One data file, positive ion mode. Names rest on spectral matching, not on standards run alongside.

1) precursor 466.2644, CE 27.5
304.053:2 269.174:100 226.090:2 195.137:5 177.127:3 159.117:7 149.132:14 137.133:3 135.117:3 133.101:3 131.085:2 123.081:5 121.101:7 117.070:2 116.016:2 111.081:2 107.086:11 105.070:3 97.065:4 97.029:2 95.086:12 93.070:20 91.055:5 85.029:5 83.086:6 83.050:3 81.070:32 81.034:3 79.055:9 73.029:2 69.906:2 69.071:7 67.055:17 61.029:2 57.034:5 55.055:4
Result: Ion C21H40NO10+, likely [M+NH4]+ of C21H36O10; structure open. Confidence 0.98.
Peak assignments: 269.174: C15H25O4+; 195.137: C12H19O2+; 159.117: C12H15+; 149.132: C11H17+; 123.081: C8H11O+; 121.101: C9H13+; 107.086: C8H11+; 97.065: C6H9O+; 95.086: C7H11+; 93.070: C7H9+; 91.055: C7H7+; 85.029: C4H5O2+; 83.086: C6H11+; 81.070: C6H9+; 79.055: C6H7+; 69.071: C5H9+; 67.055: C5H7+; 57.034: C3H5O+; 55.055: C4H7+

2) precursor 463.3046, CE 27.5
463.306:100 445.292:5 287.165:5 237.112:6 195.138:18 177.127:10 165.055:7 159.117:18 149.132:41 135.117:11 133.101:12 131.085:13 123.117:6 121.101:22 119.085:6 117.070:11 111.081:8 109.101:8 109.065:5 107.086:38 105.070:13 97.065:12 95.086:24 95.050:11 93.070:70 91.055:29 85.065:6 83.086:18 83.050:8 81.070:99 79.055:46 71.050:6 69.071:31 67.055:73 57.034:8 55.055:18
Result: The ion is C27H43O6+. Confidence 0.95.
Peak assignments: 463.306: C27H43O6+ (precursor); 287.165: C18H23O3+; 237.112: C13H17O4+; 195.138: C12H19O2+; 177.127: C12H17O+; 165.055: C9H9O3+; 159.117: C12H15+; 149.132: C11H17+; 135.117: C10H15+; 133.101: C10H13+; 131.085: C10H11+; 123.117: C9H15+; 121.101: C9H13+; 119.085: C9H11+; 117.070: C9H9+; 111.081: C7H11O+; 109.101: C8H13+; 109.065: C7H9O+; 107.086: C8H11+; 105.070: C8H9+; 97.065: C6H9O+; 95.086: C7H11+; 95.050: C6H7O+; 93.070: C7H9+; 91.055: C7H7+; 85.065: C5H9O+; 83.086: C6H11+; 83.050: C5H7O+; 81.070: C6H9+; 79.055: C6H7+; 71.050: C4H7O+; 69.071: C5H9+; 67.055: C5H7+; 57.034: C3H5O+; 55.055: C4H7+

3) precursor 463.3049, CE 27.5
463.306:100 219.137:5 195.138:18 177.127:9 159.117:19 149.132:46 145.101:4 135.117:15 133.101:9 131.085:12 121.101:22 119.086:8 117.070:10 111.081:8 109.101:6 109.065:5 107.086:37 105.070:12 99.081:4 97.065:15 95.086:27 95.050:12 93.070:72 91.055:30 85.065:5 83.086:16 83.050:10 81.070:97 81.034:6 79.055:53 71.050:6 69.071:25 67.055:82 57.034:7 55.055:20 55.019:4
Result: The ion is C27H43O6+. Confidence 0.95.
Peak assignments: 463.306: C27H43O6+ (precursor); 195.138: C12H19O2+; 177.127: C12H17O+; 159.117: C12H15+; 149.132: C11H17+; 145.101: C11H13+; 135.117: C10H15+; 133.101: C10H13+; 131.085: C10H11+; 121.101: C9H13+; 119.086: C9H11+; 117.070: C9H9+; 111.081: C7H11O+; 109.101: C8H13+; 109.065: C7H9O+; 107.086: C8H11+; 105.070: C8H9+; 99.081: C6H11O+; 97.065: C6H9O+; 95.086: C7H11+; 95.050: C6H7O+; 93.070: C7H9+; 91.055: C7H7+; 85.065: C5H9O+; 83.086: C6H11+; 83.050: C5H7O+; 81.070: C6H9+; 81.034: C5H5O+; 79.055: C6H7+; 71.050: C4H7O+; 69.071: C5H9+; 67.055: C5H7+; 57.034: C3H5O+; 55.055: C4H7+; 55.019: C3H3O+

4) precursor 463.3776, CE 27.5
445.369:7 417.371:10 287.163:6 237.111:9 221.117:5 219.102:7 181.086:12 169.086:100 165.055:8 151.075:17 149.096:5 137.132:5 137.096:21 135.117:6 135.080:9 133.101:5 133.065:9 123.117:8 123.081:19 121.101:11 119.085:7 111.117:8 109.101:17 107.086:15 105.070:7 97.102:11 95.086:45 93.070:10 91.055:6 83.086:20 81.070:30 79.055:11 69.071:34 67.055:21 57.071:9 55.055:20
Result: The ion is C29H51O4+. Confidence 1.00.
Peak assignments: 445.369: C29H49O3+ (loss of H2O); 221.117: C13H17O3+; 219.102: C13H15O3+; 181.086: C10H13O3+; 169.086: C9H13O3+; 165.055: C9H9O3+; 151.075: C9H11O2+; 149.096: C10H13O+; 137.132: C10H17+; 137.096: C9H13O+; 135.117: C10H15+; 135.080: C9H11O+; 133.101: C10H13+; 133.065: C9H9O+; 123.117: C9H15+; 123.081: C8H11O+; 121.101: C9H13+; 119.085: C9H11+; 111.117: C8H15+; 109.101: C8H13+; 107.086: C8H11+; 105.070: C8H9+; 97.102: C7H13+; 95.086: C7H11+; 93.070: C7H9+; 91.055: C7H7+; 83.086: C6H11+; 81.070: C6H9+; 79.055: C6H7+; 69.071: C5H9+; 67.055: C5H7+; 57.071: C4H9+; 55.055: C4H7+

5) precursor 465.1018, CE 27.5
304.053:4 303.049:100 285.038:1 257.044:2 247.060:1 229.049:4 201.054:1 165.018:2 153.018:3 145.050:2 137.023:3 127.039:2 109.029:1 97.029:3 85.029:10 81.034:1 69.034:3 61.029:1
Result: Putatively Hyperoside (C21H20O12, [M+H]+): O=c1c(OC2OC(CO)C(O)C(O)C2O)c(-c2ccc(O)c(O)c2)oc2cc(O)cc(O)c12 The isomer Isoquercitroside (O=c1c(OC2OC(C(O)CO)C(O)C2O)c(-c2ccc(O)c(O)c2)oc2cc(O)cc(O)c12) fits about as well. Compound class: Flavonoids.
Peak assignments: 303.049: C15H11O7+; 257.044: C14H9O5+; 247.060: C13H11O5+; 229.049: C13H9O4+; 201.054: C12H9O3+; 165.018: C8H5O4+; 153.018: C7H5O4+; 145.050: C6H9O4+; 137.023: C7H5O3+; 127.039: C6H7O3+; 109.029: C6H5O2+; 97.029: C5H5O2+; 85.029: C4H5O2+; 81.034: C5H5O+; 69.034: C4H5O+; 61.029: C2H5O2+

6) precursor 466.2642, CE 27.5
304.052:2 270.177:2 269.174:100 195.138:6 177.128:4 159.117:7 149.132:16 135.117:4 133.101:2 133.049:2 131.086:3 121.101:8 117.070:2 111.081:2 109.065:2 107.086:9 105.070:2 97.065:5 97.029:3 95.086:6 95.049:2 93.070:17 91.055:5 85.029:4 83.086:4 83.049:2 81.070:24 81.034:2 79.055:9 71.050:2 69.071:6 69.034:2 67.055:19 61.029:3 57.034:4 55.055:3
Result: Ion C21H40NO10+, likely [M+NH4]+ of C21H36O10; structure open. Confidence 0.98.
Peak assignments: 269.174: C15H25O4+; 195.138: C12H19O2+; 159.117: C12H15+; 149.132: C11H17+; 135.117: C10H15+; 121.101: C9H13+; 107.086: C8H11+; 97.065: C6H9O+; 95.086: C7H11+; 93.070: C7H9+; 91.055: C7H7+; 85.029: C4H5O2+; 83.086: C6H11+; 81.070: C6H9+; 79.055: C6H7+; 69.071: C5H9+; 67.055: C5H7+; 57.034: C3H5O+

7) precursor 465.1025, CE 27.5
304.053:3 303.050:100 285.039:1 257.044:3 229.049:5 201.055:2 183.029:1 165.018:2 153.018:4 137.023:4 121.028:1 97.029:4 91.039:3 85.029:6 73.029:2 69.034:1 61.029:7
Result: Hyperoside, C21H20O12, [M+H]+, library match (level 2). SMILES O=c1c(OC2OC(CO)C(O)C(O)C2O)c(-c2ccc(O)c(O)c2)oc2cc(O)cc(O)c12 Could also be Isoquercitroside (O=c1c(OC2OC(C(O)CO)C(O)C2O)c(-c2ccc(O)c(O)c2)oc2cc(O)cc(O)c12).
Peak assignments: 303.050: C15H11O7+; 285.039: C15H9O6+; 257.044: C14H9O5+; 229.049: C13H9O4+; 201.055: C12H9O3+; 183.029: C8H7O5+; 165.018: C8H5O4+; 153.018: C7H5O4+; 137.023: C7H5O3+; 121.028: C7H5O2+; 97.029: C5H5O2+; 91.039: C3H7O3+; 85.029: C4H5O2+; 73.029: C3H5O2+; 69.034: C4H5O+; 61.029: C2H5O2+

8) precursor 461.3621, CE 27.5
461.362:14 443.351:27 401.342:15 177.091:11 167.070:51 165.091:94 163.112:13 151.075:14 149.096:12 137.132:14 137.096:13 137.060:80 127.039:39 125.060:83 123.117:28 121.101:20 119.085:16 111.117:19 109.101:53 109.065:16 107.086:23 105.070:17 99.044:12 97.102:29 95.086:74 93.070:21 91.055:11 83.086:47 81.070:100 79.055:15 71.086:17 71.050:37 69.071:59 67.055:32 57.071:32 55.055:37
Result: The ion is C29H49O4+. Confidence 0.99.
Peak assignments: 461.362: C29H49O4+ (precursor); 443.351: C29H47O3+ (loss of H2O); 401.342: C27H45O2+ (loss of C2H4O2); 177.091: C11H13O2+; 167.070: C9H11O3+; 165.091: C10H13O2+; 163.112: C11H15O+; 151.075: C9H11O2+; 149.096: C10H13O+; 137.132: C10H17+; 137.096: C9H13O+; 137.060: C8H9O2+; 127.039: C6H7O3+; 125.060: C7H9O2+; 123.117: C9H15+; 121.101: C9H13+; 119.085: C9H11+; 111.117: C8H15+; 109.101: C8H13+; 109.065: C7H9O+; 107.086: C8H11+; 105.070: C8H9+; 99.044: C5H7O2+; 97.102: C7H13+; 95.086: C7H11+; 93.070: C7H9+; 91.055: C7H7+; 83.086: C6H11+; 81.070: C6H9+; 79.055: C6H7+; 71.086: C5H11+; 71.050: C4H7O+; 69.071: C5H9+; 67.055: C5H7+; 57.071: C4H9+; 55.055: C4H7+

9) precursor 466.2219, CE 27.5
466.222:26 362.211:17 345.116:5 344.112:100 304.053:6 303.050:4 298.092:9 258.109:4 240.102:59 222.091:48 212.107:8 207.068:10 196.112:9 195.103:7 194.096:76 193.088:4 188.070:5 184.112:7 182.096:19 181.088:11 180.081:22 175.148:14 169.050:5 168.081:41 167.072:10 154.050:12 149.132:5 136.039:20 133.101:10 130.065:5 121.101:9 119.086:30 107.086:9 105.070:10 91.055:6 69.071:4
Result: Tentative composition C27H32NO6+. Confidence 0.89.
Peak assignments: 466.222: C27H32NO6+ (precursor); 344.112: C18H18NO6+; 240.102: C15H14NO2+; 222.091: C15H12NO+; 212.107: C14H14NO+; 207.068: C14H9NO+•; 196.112: C14H14N+; 194.096: C14H12N+; 188.070: C11H10NO2+; 184.112: C13H14N+; 182.096: C13H12N+; 181.088: C13H11N+•; 180.081: C13H10N+; 175.148: C13H19+; 169.050: C8H9O4+; 168.081: C12H10N+; 154.050: C7H8NO3+; 149.132: C11H17+; 136.039: C7H6NO2+; 133.101: C10H13+; 130.065: C9H8N+; 121.101: C9H13+; 119.086: C9H11+; 107.086: C8H11+; 105.070: C8H9+; 91.055: C7H7+

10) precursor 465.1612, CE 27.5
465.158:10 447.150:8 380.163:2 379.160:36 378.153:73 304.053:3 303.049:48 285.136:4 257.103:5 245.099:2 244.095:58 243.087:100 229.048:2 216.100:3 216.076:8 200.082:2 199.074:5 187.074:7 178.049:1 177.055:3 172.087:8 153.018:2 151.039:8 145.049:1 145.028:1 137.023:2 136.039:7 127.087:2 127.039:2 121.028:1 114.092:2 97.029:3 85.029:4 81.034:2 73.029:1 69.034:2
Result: Ion C20H25N4O9+, likely [M+H]+ of C20H24N4O9; structure open. Confidence 0.94.
Peak assignments: 465.158: C20H25N4O9+ (precursor); 378.153: C17H22N4O6+•; 303.049: C15H11O7+; 216.076: C11H10N3O2+; 172.087: C10H10N3+; 151.039: C8H7O3+; 136.039: C7H6NO2+; 85.029: C4H5O2+

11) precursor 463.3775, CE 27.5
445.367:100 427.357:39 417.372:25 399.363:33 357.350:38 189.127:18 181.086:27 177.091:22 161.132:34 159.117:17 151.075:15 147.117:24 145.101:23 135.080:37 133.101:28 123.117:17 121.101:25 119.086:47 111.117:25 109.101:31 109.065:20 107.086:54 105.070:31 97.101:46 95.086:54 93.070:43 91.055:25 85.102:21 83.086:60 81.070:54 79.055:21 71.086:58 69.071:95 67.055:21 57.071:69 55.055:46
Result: The ion is C29H51O4+. Confidence 1.00.
Chance of each structure for C29H50O4 [M+H]+: Alpha-Tocospiro A, CC(=O)C1(O)C(C)=C(C)C(=O)C12CCC(C)(CCCC(C)CCCC(C)CCCC(C)C)O2 (11%); CC1=C2CCC(C)(CCCC(C)CCCC(C)CCCC(C)C)OC23OC3(C)C(C)(O)C1=O (7%); CC1=C(CCC(C)(O)CCCC(C)CCCC(C)CCCC(C)C)C(=O)C2(C)OC2(C)C1=O (4%); CC1=C(C)C(=O)C2(CCC(C)(O)CCCC(C)CCCC(C)CCCC(C)C)OC2(C)C1=O (4%); none of these (74%)
Peak assignments: 445.367: C29H49O3+ (loss of H2O); 427.357: C29H47O2+ (loss of 2 H2O); 417.372: C28H49O2+ (loss of CH2O2); 399.363: C28H47O+ (loss of CH2O2 + H2O); 189.127: C13H17O+; 181.086: C10H13O3+; 177.091: C11H13O2+; 161.132: C12H17+; 159.117: C12H15+; 151.075: C9H11O2+; 147.117: C11H15+; 145.101: C11H13+; 135.080: C9H11O+; 133.101: C10H13+; 123.117: C9H15+; 121.101: C9H13+; 119.086: C9H11+; 111.117: C8H15+; 109.101: C8H13+; 109.065: C7H9O+; 107.086: C8H11+; 105.070: C8H9+; 97.101: C7H13+; 95.086: C7H11+; 93.070: C7H9+; 91.055: C7H7+; 85.102: C6H13+; 83.086: C6H11+; 81.070: C6H9+; 79.055: C6H7+; 71.086: C5H11+; 69.071: C5H9+; 67.055: C5H7+; 57.071: C4H9+; 55.055: C4H7+

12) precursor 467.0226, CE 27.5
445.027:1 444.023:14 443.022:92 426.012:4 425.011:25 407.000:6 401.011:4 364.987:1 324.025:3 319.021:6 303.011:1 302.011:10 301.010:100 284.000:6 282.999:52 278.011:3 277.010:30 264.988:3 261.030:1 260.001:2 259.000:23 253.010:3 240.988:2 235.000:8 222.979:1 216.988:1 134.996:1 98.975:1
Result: Not annotated.

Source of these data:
Species named by the depositors: Ziziphus jujuba
MS platform: Q Exactive
Study: Reference metabolome of Ziziphus jujuba, several tissues, redundant spectra removed
